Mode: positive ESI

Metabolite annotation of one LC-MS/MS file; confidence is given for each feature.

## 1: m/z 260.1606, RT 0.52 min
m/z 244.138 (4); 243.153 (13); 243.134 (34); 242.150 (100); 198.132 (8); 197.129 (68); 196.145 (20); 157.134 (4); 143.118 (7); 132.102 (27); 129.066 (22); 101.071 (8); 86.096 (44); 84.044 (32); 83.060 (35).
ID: Likely formula C11H21N3O4 ([M+H]+, ion C11H22N3O4+). Likely class: Carboxylic acids and derivatives.
Fragment ions: 83.060 C4H7N2+; 84.044 C4H6NO+; 86.096 C5H12N+; 101.071 C4H9N2O+; 129.066 C5H9N2O2+; 132.102 C6H14NO2+; 143.118 C7H15N2O+; 157.134 C8H17N2O+; 196.145 C10H18N3O+ (loss of CH2O2 + H2O); 197.129 C10H17N2O2+ (loss of CH5NO2); 242.150 C11H20N3O3+ (loss of H2O); 243.134 C11H19N2O4+ (loss of NH3)
Structure candidates for C11H21N3O4 [M+H]+, most likely first: Gln-Ile, CCC(C)C(NC(=O)C(N)CCC(N)=O)C(=O)O (0.10); Gln-Leu, CC(C)CC(NC(=O)C(N)CCC(N)=O)C(=O)O (0.06); none of these (0.84)

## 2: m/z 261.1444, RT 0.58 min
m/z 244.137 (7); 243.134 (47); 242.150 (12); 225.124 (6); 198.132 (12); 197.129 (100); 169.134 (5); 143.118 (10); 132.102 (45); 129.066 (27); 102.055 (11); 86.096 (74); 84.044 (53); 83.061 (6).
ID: Likely formula C11H20N2O5 ([M+H]+, ion C11H21N2O5+). Likely class: Carboxylic acids and derivatives.
Fragment ions: 83.061 C4H7N2+; 84.044 C4H6NO+; 86.096 C5H12N+; 102.055 C4H8NO2+; 129.066 C5H9N2O2+; 132.102 C6H14NO2+; 143.118 C7H15N2O+; 169.134 C9H17N2O+ (loss of C2H4O4); 197.129 C10H17N2O2+ (loss of CH2O2 + H2O); 225.124 C11H17N2O3+ (loss of 2 H2O); 243.134 C11H19N2O4+ (loss of H2O)
Structure candidates for C11H20N2O5 [M+H]+, most likely first: glutamylisoleucine, CCC(C)C(NC(=O)C(N)CCC(=O)O)C(=O)O (0.43); Glu-Leu, CC(C)CC(NC(=O)C(N)CCC(=O)O)C(=O)O (0.03); gamma-Glu-Ile, CCC(C)C(NC(=O)CCC(N)C(=O)O)C(=O)O (0.03); none of these (0.51)

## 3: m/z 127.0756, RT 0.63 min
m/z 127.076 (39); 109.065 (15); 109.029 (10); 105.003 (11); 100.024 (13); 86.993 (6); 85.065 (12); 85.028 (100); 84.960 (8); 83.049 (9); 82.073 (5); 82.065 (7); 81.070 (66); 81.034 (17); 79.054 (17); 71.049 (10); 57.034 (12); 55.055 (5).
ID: The ion is C7H11O2+.
Fragment ions: 55.055 C4H7+ (loss of C3H4O2); 57.034 C3H5O+ (loss of C4H6O); 71.049 C4H7O+ (loss of C3H4O); 79.054 C6H7+ (loss of CH4O2); 81.034 C5H5O+ (loss of C2H6O); 81.070 C6H9+ (loss of CH2O2); 83.049 C5H7O+ (loss of C2H4O); 85.028 C4H5O2+ (loss of C3H6); 85.065 C5H9O+ (loss of C2H2O); 109.065 C7H9O+ (loss of H2O); 127.076 C7H11O2+ precursor

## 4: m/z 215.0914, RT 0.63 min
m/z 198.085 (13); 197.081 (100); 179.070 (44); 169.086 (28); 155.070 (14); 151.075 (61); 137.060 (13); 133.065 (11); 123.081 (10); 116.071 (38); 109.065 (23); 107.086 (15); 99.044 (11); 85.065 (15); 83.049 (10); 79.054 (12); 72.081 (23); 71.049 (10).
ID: The ion is C10H15O5+.
Fragment ions: 71.049 C4H7O+; 79.054 C6H7+; 83.049 C5H7O+; 85.065 C5H9O+; 99.044 C5H7O2+; 107.086 C8H11+; 109.065 C7H9O+; 123.081 C8H11O+ (loss of C2H4O4); 133.065 C9H9O+ (loss of CH6O4); 137.060 C8H9O2+ (loss of C2H6O3); 151.075 C9H11O2+ (loss of CH2O2 + H2O); 155.070 C8H11O3+ (loss of C2H4O2); 169.086 C9H13O3+ (loss of CH2O2); 179.070 C10H11O3+ (loss of 2 H2O); 197.081 C10H13O4+ (loss of H2O)

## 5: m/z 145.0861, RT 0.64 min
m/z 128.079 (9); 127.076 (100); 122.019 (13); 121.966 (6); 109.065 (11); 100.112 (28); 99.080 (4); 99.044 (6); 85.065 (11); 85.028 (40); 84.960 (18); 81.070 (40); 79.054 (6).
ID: Likely formula C7H12O3 ([M+H]+, ion C7H13O3+).
Fragment ions: 79.054 C6H7+ (loss of CH6O3); 81.070 C6H9+ (loss of CH2O2 + H2O); 85.028 C4H5O2+ (loss of C3H8O); 85.065 C5H9O+ (loss of C2H4O2); 99.044 C5H7O2+ (loss of C2H6O); 99.080 C6H11O+ (loss of CH2O2); 109.065 C7H9O+ (loss of 2 H2O); 127.076 C7H11O2+ (loss of H2O)
Structure candidates for C7H12O3 [M+H]+, most likely first: 3-(oxolan-2-yl)propanoic acid, O=C(O)CCC1CCCO1 (0.06); 5-(2-hydroxypropyl)oxolan-2-one, CC(O)CC1CCC(=O)O1 (0.04); none of these (0.90)

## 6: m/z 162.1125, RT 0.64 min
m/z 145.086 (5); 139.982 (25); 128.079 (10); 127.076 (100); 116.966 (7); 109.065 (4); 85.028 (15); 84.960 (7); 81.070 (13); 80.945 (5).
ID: Likely formula C7H12O3 ([M+NH4]+, ion C7H16NO3+).
Fragment ions: 81.070 C6H9+ (loss of CH7NO3); 85.028 C4H5O2+ (loss of C3H11NO); 109.065 C7H9O+ (loss of 2 H2O + NH3); 127.076 C7H11O2+ (loss of H2O + NH3); 145.086 C7H13O3+ (loss of NH3)

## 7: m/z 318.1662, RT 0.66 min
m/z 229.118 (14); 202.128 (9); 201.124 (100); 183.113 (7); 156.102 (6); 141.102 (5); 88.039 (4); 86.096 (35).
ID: Likely formula C13H23N3O6 ([M+H]+, ion C13H24N3O6+). Likely class: Polypeptides.
Fragment ions: 86.096 C5H12N+; 88.039 C3H6NO2+; 141.102 C7H13N2O+; 156.102 C8H14NO2+; 183.113 C9H15N2O2+; 201.124 C9H17N2O3+; 229.118 C10H17N2O4+ (loss of C3H7NO2)
Structure candidates for C13H23N3O6 [M+H]+, most likely first: Asp-Leu-Ala, CC(C)CC(NC(=O)C(N)CC(=O)O)C(=O)NC(C)C(=O)O (0.12); Asp-Ile-Ala, CCC(C)C(NC(=O)C(N)CC(=O)O)C(=O)NC(C)C(=O)O (0.07); none of these (0.81)

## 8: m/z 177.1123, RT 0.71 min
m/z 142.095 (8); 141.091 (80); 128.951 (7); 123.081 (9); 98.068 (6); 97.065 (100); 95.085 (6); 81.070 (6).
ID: Likely formula C8H16O4 ([M+H]+, ion C8H17O4+).
Fragment ions: 81.070 C6H9+ (loss of C2H8O4); 95.085 C7H11+ (loss of CH6O4); 97.065 C6H9O+ (loss of C2H8O3); 123.081 C8H11O+ (loss of 3 H2O); 141.091 C8H13O2+ (loss of 2 H2O)
Structure candidates for C8H16O4 [M+H]+, most likely first: CC(O)C1(O)CCC(O)OC1C (in silico) (0.18); 2,3-Dihydropyrenophorolic acid, CC(O)CCC(O)CCC(=O)O (0.04); none of these (0.78)

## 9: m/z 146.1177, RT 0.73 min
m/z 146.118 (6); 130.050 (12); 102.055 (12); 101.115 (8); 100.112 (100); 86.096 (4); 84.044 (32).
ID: The ion is C7H16NO2+. Likely class: Carboxylic acids and derivatives.
Fragment ions: 84.044 C4H6NO+ (loss of C3H10O); 86.096 C5H12N+ (loss of C2H4O2); 100.112 C6H14N+ (loss of CH2O2); 102.055 C4H8NO2+ (loss of C3H8); 146.118 C7H16NO2+ precursor

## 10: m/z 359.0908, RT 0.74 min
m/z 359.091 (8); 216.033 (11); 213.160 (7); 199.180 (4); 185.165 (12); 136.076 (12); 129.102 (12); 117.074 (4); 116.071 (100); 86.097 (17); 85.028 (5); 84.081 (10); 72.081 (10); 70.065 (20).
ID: Likely formula C14H18N2O7S ([M+H]+, ion C14H19N2O7S+). Likely class: Carboxylic acids and derivatives.
Fragment ions: 70.065 C4H8N+; 72.081 C4H10N+; 84.081 C5H10N+; 85.028 C4H5O2+; 86.097 C5H12N+; 116.071 C5H10NO2+; 129.102 C6H13N2O+; 136.076 C8H10NO+; 216.033 C8H10NO4S+; 359.091 C14H19N2O7S+ precursor
Structure candidates for C14H18N2O7S [M+H]+, most likely first: NC(Cc1ccc(OS(=O)(=O)O)cc1)C(=O)N1CCCC1C(=O)O (in silico) (0.21); none of these (0.79)

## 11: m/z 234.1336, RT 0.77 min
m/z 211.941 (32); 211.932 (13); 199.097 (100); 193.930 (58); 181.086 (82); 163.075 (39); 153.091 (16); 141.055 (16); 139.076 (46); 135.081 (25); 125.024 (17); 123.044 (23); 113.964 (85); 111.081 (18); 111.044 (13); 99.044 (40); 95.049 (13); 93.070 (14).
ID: Likely formula C10H16O5 ([M+NH4]+, ion C10H20NO5+).
Fragment ions: 93.070 C7H9+; 95.049 C6H7O+; 99.044 C5H7O2+; 111.044 C6H7O2+; 111.081 C7H11O+; 123.044 C7H7O2+; 125.024 C6H5O3+; 135.081 C9H11O+ (loss of CH9NO4); 139.076 C8H11O2+ (loss of C2H9NO3); 141.055 C7H9O3+ (loss of C3H11NO2); 153.091 C9H13O2+ (loss of CH7NO3); 163.075 C10H11O2+ (loss of H9NO3); 181.086 C10H13O3+ (loss of 2 H2O + NH3); 199.097 C10H15O4+ (loss of H2O + NH3)

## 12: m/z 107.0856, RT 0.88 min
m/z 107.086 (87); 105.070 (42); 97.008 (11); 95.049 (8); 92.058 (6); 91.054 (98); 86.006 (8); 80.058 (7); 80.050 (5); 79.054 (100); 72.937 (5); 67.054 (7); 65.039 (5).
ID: The ion is C8H11+.
Fragment ions: 65.039 C5H5+ (loss of C3H6); 67.054 C5H7+ (loss of C3H4); 79.054 C6H7+ (loss of C2H4); 91.054 C7H7+ (loss of CH4); 107.086 C8H11+ precursor
Structure candidates for C8H12O [M+H-H2O]+, most likely first: 2,5-dimethylcyclohexa-2,4-dien-1-ol, CC1=CC=C(C)C(O)C1 (0.07); 1,5-dimethylcyclohexa-2,4-dien-1-ol, CC1=CC=CC(C)(O)C1 (0.06); 1,4-dimethylcyclohexa-2,4-dien-1-ol, CC1=CCC(C)(O)C=C1 (0.05); none of these (0.82)

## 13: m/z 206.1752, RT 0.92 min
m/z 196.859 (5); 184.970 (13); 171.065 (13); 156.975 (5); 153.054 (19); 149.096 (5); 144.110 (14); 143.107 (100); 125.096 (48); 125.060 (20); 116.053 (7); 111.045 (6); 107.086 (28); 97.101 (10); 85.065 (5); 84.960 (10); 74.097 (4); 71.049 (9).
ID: Likely formula C10H20O3 ([M+NH4]+, ion C10H24NO3+).
Fragment ions: 71.049 C4H7O+; 85.065 C5H9O+; 97.101 C7H13+; 107.086 C8H11+ (loss of C2H13NO3); 125.096 C8H13O+ (loss of C2H11NO2); 143.107 C8H15O2+ (loss of C2H9NO)

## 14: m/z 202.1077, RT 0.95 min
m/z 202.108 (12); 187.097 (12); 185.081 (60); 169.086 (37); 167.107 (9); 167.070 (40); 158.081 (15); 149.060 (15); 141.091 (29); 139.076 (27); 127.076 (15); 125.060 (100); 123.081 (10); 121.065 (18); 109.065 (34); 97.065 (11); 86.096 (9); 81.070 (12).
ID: The ion is C9H16NO4+.
Fragment ions: 81.070 C6H9+; 97.065 C6H9O+; 109.065 C7H9O+ (loss of C2H7NO3); 121.065 C8H9O+ (loss of CH7NO3); 123.081 C8H11O+ (loss of CH5NO3); 125.060 C7H9O2+ (loss of C2H7NO2); 127.076 C7H11O2+ (loss of C2H5NO2); 139.076 C8H11O2+ (loss of CH5NO2); 141.091 C8H13O2+ (loss of CH3NO2); 149.060 C9H9O2+ (loss of 2 H2O + NH3); 158.081 C7H12NO3+ (loss of C2H4O); 167.070 C9H11O3+ (loss of H2O + NH3); 185.081 C9H13O4+ (loss of NH3); 202.108 C9H16NO4+ precursor

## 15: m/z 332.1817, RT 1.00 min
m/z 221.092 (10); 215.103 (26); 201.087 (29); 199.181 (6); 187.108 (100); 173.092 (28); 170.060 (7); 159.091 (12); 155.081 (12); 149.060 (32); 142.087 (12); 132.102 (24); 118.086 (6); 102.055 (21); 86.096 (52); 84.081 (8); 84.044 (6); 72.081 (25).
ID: Likely formula C14H25N3O6 ([M+H]+, ion C14H26N3O6+).
Fragment ions: 72.081 C4H10N+; 84.044 C4H6NO+; 84.081 C5H10N+; 86.096 C5H12N+; 102.055 C4H8NO2+; 118.086 C5H12NO2+; 132.102 C6H14NO2+; 142.087 C7H12NO2+; 149.060 C9H9O2+; 155.081 C7H11N2O2+; 159.091 C10H11N2+; 170.060 C11H8NO+; 173.092 C7H13N2O3+; 187.108 C8H15N2O3+; 199.181 C11H23N2O+; 201.087 C8H13N2O4+; 215.103 C9H15N2O4+; 221.092 C11H13N2O3+

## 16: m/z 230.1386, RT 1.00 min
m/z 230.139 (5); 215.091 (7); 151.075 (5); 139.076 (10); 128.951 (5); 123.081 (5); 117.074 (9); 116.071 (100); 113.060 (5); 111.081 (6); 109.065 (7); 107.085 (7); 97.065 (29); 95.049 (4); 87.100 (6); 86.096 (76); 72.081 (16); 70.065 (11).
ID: The ion is C11H20NO4+. Likely class: Carboxylic acids and derivatives.
Fragment ions: 70.065 C4H8N+; 72.081 C4H10N+; 86.096 C5H12N+; 95.049 C6H7O+; 97.065 C6H9O+; 107.085 C8H11+; 109.065 C7H9O+; 111.081 C7H11O+; 113.060 C6H9O2+; 116.071 C5H10NO2+; 123.081 C8H11O+; 139.076 C8H11O2+ (loss of C3H9NO2); 151.075 C9H11O2+ (loss of C2H9NO2); 230.139 C11H20NO4+ precursor

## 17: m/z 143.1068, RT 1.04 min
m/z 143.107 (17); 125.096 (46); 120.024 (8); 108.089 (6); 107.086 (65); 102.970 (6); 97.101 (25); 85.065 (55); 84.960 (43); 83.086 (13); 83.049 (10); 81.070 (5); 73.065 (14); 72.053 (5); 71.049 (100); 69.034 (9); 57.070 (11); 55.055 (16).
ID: Likely formula C8H14O2 ([M+H]+, ion C8H15O2+).
Fragment ions: 55.055 C4H7+ (loss of C4H8O2); 57.070 C4H9+ (loss of C4H6O2); 69.034 C4H5O+ (loss of C4H10O); 71.049 C4H7O+ (loss of C4H8O); 73.065 C4H9O+ (loss of C4H6O); 81.070 C6H9+ (loss of C2H6O2); 83.049 C5H7O+ (loss of C3H8O); 83.086 C6H11+ (loss of C2H4O2); 85.065 C5H9O+ (loss of C3H6O); 97.101 C7H13+ (loss of CH2O2); 107.086 C8H11+ (loss of 2 H2O); 125.096 C8H13O+ (loss of H2O); 143.107 C8H15O2+ precursor

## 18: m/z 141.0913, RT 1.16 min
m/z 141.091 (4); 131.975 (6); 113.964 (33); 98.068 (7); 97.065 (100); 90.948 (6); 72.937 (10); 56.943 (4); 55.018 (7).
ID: The ion is C8H13O2+.
Fragment ions: 55.018 C3H3O+ (loss of C5H10O); 97.065 C6H9O+ (loss of C2H4O); 141.091 C8H13O2+ precursor
Structure candidates for C8H12O2 [M+H]+, most likely first: ethenyl hex-2-enoate, C=COC(=O)C=CCCC (0.23); 6-ethenoxyhex-1-en-3-one, C=COCCCC(=O)C=C (0.07); CCCC=CC(=O)CC=O (in silico) (0.05); 5-oxooct-6-enal, CC=CC(=O)CCCC=O (0.04); ethenyl 4-methylpent-2-enoate, C=COC(=O)C=CC(C)C (0.04); none of these (0.57)

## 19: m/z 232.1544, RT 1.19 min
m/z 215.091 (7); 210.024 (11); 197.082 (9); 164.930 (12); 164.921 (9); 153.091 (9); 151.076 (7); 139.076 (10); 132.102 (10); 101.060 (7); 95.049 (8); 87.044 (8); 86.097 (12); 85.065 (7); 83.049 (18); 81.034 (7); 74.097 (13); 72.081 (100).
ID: The ion is C11H22NO4+. Likely class: Carboxylic acids and derivatives.
Fragment ions: 72.081 C4H10N+; 74.097 C4H12N+; 81.034 C5H5O+; 83.049 C5H7O+; 85.065 C5H9O+; 86.097 C5H12N+; 87.044 C4H7O2+; 95.049 C6H7O+; 101.060 C5H9O2+; 132.102 C6H14NO2+; 139.076 C8H11O2+ (loss of C3H11NO2); 151.076 C9H11O2+ (loss of C2H11NO2); 153.091 C9H13O2+ (loss of C2H9NO2)

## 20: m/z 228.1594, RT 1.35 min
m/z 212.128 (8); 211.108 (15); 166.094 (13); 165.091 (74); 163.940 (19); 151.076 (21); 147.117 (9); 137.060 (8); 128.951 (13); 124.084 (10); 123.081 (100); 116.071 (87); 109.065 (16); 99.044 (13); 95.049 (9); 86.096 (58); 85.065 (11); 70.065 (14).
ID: The ion is C12H22NO3+.
Fragment ions: 85.065 C5H9O+; 95.049 C6H7O+; 99.044 C5H7O2+; 109.065 C7H9O+; 123.081 C8H11O+; 147.117 C11H15+ (loss of CH7NO3); 151.076 C9H11O2+ (loss of C3H11NO); 165.091 C10H13O2+ (loss of C2H9NO); 212.128 C11H18NO3+ (loss of CH4)

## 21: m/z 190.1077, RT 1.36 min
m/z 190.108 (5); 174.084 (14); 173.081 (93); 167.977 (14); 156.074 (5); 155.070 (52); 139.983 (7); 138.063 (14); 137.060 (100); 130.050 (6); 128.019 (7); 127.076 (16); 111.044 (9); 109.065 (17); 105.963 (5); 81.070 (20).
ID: Likely formula C8H12O4 ([M+NH4]+, ion C8H16NO4+).
Fragment ions: 81.070 C6H9+; 109.065 C7H9O+ (loss of CH7NO3); 111.044 C6H7O2+ (loss of C2H9NO2); 127.076 C7H11O2+ (loss of CH5NO2); 137.060 C8H9O2+ (loss of 2 H2O + NH3); 155.070 C8H11O3+ (loss of H2O + NH3); 173.081 C8H13O4+ (loss of NH3); 190.108 C8H16NO4+ precursor

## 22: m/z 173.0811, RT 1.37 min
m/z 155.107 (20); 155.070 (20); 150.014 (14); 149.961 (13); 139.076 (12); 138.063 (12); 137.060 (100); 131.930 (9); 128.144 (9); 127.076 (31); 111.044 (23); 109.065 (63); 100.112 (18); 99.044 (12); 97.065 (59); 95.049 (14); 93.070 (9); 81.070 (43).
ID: The ion is C8H13O4+.
Fragment ions: 81.070 C6H9+ (loss of C2H4O4); 93.070 C7H9+ (loss of CH4O4); 95.049 C6H7O+ (loss of C2H6O3); 97.065 C6H9O+ (loss of C2H4O3); 99.044 C5H7O2+ (loss of C3H6O2); 109.065 C7H9O+ (loss of CH2O2 + H2O); 111.044 C6H7O2+ (loss of C2H6O2); 127.076 C7H11O2+ (loss of CH2O2); 137.060 C8H9O2+ (loss of 2 H2O); 155.070 C8H11O3+ (loss of H2O)

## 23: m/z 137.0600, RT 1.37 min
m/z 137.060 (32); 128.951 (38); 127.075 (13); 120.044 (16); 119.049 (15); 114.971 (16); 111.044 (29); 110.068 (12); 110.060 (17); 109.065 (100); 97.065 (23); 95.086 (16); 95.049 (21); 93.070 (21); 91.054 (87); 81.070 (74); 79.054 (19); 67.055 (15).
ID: The ion is C8H9O2+.
Fragment ions: 67.055 C5H7+ (loss of C3H2O2); 79.054 C6H7+ (loss of C2H2O2); 81.070 C6H9+ (loss of C2O2); 91.054 C7H7+ (loss of CH2O2); 93.070 C7H9+ (loss of CO2); 95.049 C6H7O+ (loss of C2H2O); 109.065 C7H9O+ (loss of CO); 111.044 C6H7O2+ (loss of C2H2); 119.049 C8H7O+ (loss of H2O); 137.060 C8H9O2+ precursor

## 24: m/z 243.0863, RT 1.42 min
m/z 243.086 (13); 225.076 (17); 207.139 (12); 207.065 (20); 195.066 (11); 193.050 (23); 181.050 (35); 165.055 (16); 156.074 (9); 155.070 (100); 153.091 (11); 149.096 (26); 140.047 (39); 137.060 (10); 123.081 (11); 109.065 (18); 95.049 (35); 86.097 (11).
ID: Formula only (level 4): C11H14O6, [M+H]+.
Fragment ions: 95.049 C6H7O+; 109.065 C7H9O+; 123.081 C8H11O+; 137.060 C8H9O2+; 140.047 C7H8O3+•; 153.091 C9H13O2+ (loss of C2H2O4); 155.070 C8H11O3+ (loss of C3H4O3); 165.055 C9H9O3+ (loss of C2H6O3); 181.050 C9H9O4+ (loss of C2H6O2); 193.050 C10H9O4+ (loss of CH6O2); 195.066 C10H11O4+ (loss of CH4O2); 207.065 C11H11O4+ (loss of 2 H2O); 225.076 C11H13O5+ (loss of H2O); 243.086 C11H15O6+ precursor

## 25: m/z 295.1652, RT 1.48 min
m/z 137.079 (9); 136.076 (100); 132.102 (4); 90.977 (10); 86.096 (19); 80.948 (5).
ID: Putatively H-Tyr-Ile-OH (C15H22N2O4, [M+H]+): CCC(C)C(NC(=O)C(N)Cc1ccc(O)cc1)C(=O)O The spectrum does not separate it from H-Tyr-Leu-OH (CC(C)CC(NC(=O)C(N)Cc1ccc(O)cc1)C(=O)O). Class: Organic acids and derivatives > Carboxylic acids and derivatives.
Fragment ions: 86.096 C5H12N+; 132.102 C6H14NO2+; 136.076 C8H10NO+

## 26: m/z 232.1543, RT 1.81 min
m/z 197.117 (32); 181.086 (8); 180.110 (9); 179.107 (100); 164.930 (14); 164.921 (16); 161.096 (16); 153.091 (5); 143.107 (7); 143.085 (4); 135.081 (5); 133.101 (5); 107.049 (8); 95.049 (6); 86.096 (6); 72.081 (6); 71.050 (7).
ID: Likely formula C11H18O4 ([M+NH4]+, ion C11H22NO4+).
Fragment ions: 71.050 C4H7O+; 95.049 C6H7O+; 107.049 C7H7O+; 133.101 C10H13+ (loss of CH9NO4); 135.081 C9H11O+ (loss of C2H11NO3); 143.085 C11H11+ (loss of H11NO4); 143.107 C8H15O2+ (loss of C3H7NO2); 153.091 C9H13O2+ (loss of C2H9NO2); 161.096 C11H13O+ (loss of H9NO3); 179.107 C11H15O2+ (loss of 2 H2O + NH3); 197.117 C11H17O3+ (loss of H2O + NH3)

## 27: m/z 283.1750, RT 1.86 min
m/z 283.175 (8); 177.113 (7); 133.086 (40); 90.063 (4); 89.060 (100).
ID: C12H26O7, seen as [M+H]+. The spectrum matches Hexaethylene glycol, C(COCCO)OCCOCCOCCOCCO (MSI level 2). Belongs to Organooxygen compounds.
Fragment ions: 89.060 C4H9O2+; 133.086 C6H13O3+; 177.113 C8H17O4+; 283.175 C12H27O7+ precursor

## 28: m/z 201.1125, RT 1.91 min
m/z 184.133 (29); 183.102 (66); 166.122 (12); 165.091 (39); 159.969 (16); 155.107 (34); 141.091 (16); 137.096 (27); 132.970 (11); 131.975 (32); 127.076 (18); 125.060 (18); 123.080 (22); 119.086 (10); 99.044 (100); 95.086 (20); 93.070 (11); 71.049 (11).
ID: The ion is C10H17O4+.
Fragment ions: 71.049 C4H7O+; 93.070 C7H9+; 95.086 C7H11+; 99.044 C5H7O2+; 119.086 C9H11+ (loss of CH6O4); 123.080 C8H11O+ (loss of C2H6O3); 125.060 C7H9O2+ (loss of C3H8O2); 127.076 C7H11O2+ (loss of C3H6O2); 137.096 C9H13O+ (loss of CH2O2 + H2O); 141.091 C8H13O2+ (loss of C2H4O2); 155.107 C9H15O2+ (loss of CH2O2); 165.091 C10H13O2+ (loss of 2 H2O); 183.102 C10H15O3+ (loss of H2O)

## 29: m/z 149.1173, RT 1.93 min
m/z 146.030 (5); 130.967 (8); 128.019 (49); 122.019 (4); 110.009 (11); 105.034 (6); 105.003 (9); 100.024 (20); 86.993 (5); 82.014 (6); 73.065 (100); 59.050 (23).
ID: Likely formula C7H16O3 ([M+H]+, ion C7H17O3+). Likely class: Organooxygen compounds.
Fragment ions: 59.050 C3H7O+ (loss of C4H10O2); 73.065 C4H9O+ (loss of C3H8O2)
